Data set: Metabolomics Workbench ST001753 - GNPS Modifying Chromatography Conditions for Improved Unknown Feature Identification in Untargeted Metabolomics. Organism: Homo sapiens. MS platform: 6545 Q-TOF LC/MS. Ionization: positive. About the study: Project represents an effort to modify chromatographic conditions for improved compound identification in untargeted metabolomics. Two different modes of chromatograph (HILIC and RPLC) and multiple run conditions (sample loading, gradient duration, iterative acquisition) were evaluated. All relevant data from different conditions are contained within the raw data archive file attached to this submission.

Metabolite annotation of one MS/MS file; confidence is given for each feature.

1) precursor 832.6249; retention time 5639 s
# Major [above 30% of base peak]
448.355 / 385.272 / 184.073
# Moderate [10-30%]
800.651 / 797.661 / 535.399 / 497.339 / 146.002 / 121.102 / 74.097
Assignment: Not annotated.

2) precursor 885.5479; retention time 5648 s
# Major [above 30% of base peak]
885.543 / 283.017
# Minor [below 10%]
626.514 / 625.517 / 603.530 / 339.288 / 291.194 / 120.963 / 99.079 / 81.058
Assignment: Likely formula C45H83O13P ([M+Na]+, ion C45H83NaO13P+). Class: Glycerophospholipids. Confidence 0.93.

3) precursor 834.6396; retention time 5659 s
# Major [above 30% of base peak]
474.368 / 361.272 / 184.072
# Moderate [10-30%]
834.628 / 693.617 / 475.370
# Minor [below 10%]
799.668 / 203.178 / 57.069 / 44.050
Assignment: Fragments: 474.368 C26H53NO4P+, 361.272 C23H37O3+, 184.072 C5H15NO4P+. Ion formula C49H89NO7P+; adduct and structure open. Class: Glycerophospholipids. Confidence 0.92.

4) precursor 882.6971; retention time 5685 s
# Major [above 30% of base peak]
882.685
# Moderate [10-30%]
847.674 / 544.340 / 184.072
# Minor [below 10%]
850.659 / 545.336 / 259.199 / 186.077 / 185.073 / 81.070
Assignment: Assigned ions: 544.340 C28H51NO7P+, 184.072 C5H15NO4P+. The ion is best explained as C51H97NO8P+.

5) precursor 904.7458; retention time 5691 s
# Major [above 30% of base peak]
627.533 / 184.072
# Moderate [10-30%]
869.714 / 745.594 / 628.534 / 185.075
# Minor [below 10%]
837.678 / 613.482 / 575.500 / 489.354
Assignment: No annotation.

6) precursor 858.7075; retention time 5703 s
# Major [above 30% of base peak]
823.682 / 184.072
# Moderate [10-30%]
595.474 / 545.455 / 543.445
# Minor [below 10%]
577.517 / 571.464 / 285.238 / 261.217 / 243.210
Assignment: Unassigned.

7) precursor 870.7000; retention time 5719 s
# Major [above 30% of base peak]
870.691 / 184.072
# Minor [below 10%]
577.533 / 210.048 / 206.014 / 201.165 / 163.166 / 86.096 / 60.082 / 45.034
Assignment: Likely formula C50H96NO8P ([M+H]+, ion C50H97NO8P+). Class: Glycerophospholipids. Confidence 0.94.

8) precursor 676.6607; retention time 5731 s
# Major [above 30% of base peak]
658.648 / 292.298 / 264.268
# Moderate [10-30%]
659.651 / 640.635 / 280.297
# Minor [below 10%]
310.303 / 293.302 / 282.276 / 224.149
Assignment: Cer 44:2;O2, C44H85NO3, [M+H]+; ceramide by its class-specific fragments.
